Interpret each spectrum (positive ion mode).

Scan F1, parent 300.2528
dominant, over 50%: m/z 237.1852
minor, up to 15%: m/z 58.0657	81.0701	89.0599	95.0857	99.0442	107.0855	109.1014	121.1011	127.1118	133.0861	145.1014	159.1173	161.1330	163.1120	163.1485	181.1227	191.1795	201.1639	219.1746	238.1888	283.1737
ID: Likely formula C17H30O3 ([M+NH4]+, ion C17H34NO3+). Retention 2.7 min.
Annotated peaks: 237.1852: C15H25O2+ | 219.1746: C15H23O+ | 201.1639: C15H21+ | 191.1795: C14H23+ | 163.1120: C11H15O+ | 161.1330: C12H17+ | 121.1011: C9H13+ | 109.1014: C8H13+ | 107.0855: C8H11+ | 99.0442: C5H7O2+ | 95.0857: C7H11+

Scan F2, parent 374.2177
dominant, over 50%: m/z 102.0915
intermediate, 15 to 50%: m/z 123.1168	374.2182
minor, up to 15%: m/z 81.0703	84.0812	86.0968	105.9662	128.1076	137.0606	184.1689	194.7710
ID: The ion is best explained as C18H32NO7+. Retention 1.8 min.
Annotated peaks: 374.2182: C18H32NO7+ (precursor) | 137.0606: C8H9O2+ | 123.1168: C9H15+ | 81.0703: C6H9+

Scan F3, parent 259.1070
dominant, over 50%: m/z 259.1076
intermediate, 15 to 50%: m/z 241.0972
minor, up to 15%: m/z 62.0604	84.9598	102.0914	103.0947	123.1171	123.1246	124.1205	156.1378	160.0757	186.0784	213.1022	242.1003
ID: Ion formula probably C14H15N2O3+. Retention 1.6 min.
Annotated peaks: 259.1076: C14H15N2O3+ (precursor) | 241.0972: C14H13N2O2+ | 160.0757: C10H10NO+

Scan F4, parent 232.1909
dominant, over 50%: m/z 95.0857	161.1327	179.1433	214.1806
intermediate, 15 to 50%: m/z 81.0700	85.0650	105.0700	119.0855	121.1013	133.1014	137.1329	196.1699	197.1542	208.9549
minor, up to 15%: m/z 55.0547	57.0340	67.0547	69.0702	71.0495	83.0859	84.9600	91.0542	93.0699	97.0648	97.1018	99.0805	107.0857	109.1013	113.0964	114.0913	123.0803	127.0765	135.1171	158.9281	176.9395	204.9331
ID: The ion is C12H26NO3+. Retention 2.0 min.
Annotated peaks: 214.1806: C12H24NO2+ | 197.1542: C12H21O2+ | 196.1699: C12H22NO+ | 179.1433: C12H19O+ | 161.1327: C12H17+ | 137.1329: C10H17+ | 135.1171: C10H15+ | 133.1014: C10H13+ | 127.0765: C7H11O2+ | 123.0803: C8H11O+ | 121.1013: C9H13+ | 119.0855: C9H11+ | 114.0913: C6H12NO+ | 113.0964: C7H13O+ | 109.1013: C8H13+ | 107.0857: C8H11+ | 105.0700: C8H9+ | 99.0805: C6H11O+ | 97.0648: C6H9O+ | 95.0857: C7H11+ | 93.0699: C7H9+ | 91.0542: C7H7+ | 85.0650: C5H9O+ | 83.0859: C6H11+ | 81.0700: C6H9+ | 71.0495: C4H7O+ | 69.0702: C5H9+ | 67.0547: C5H7+ | 57.0340: C3H5O+ | 55.0547: C4H7+

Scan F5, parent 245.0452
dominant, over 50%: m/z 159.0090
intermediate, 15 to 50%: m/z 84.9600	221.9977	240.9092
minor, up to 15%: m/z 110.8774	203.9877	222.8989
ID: Likely formula C8H14O5S ([M+Na]+, ion C8H14NaO5S+). This ion alone may not settle the call. Retention 1.0 min.
Annotated peaks: 159.0090: C4H8NaO3S+

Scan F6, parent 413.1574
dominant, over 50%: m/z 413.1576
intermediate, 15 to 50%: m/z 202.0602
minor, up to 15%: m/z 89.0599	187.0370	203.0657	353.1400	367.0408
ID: Likely formula C21H26O7 ([M+Na]+, ion C21H26NaO7+). Retention 2.6 min.
Annotated peaks: 413.1576: C21H26NaO7+ (precursor) | 202.0602: C10H11NaO3+• | 187.0370: C9H8NaO3+

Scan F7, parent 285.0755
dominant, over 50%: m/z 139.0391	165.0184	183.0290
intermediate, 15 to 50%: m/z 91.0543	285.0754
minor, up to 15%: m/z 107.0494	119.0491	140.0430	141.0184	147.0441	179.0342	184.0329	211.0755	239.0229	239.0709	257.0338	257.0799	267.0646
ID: Level 4: C16H13O5+. Retention 2.0 min.
Annotated peaks: 285.0754: C16H13O5+ (precursor) | 239.0709: C15H11O3+ | 183.0290: C8H7O5+ | 179.0342: C9H7O4+ | 165.0184: C8H5O4+ | 147.0441: C9H7O2+ | 141.0184: C6H5O4+ | 139.0391: C7H7O3+ | 91.0543: C7H7+

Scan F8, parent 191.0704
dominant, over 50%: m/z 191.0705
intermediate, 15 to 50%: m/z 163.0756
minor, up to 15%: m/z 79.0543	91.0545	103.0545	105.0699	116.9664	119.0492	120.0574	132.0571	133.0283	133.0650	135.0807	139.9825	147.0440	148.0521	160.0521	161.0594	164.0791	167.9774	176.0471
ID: The ion is C11H11O3+. Likely class: Cinnamic acids and derivatives. Retention 2.5 min.
Annotated peaks: 191.0705: C11H11O3+ (precursor) | 176.0471: C10H8O3+• | 163.0756: C10H11O2+ | 160.0521: C10H8O2+• | 148.0521: C9H8O2+• | 133.0650: C9H9O+ | 119.0492: C8H7O+ | 105.0699: C8H9+ | 103.0545: C8H7+

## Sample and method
Source given for the study: environmental samples
Instrument: Q Exactive
Preparation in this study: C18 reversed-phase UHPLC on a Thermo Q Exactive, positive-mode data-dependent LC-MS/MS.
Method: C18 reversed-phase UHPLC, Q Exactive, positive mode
Dataset: EMP 500 Metabolomics
Accession: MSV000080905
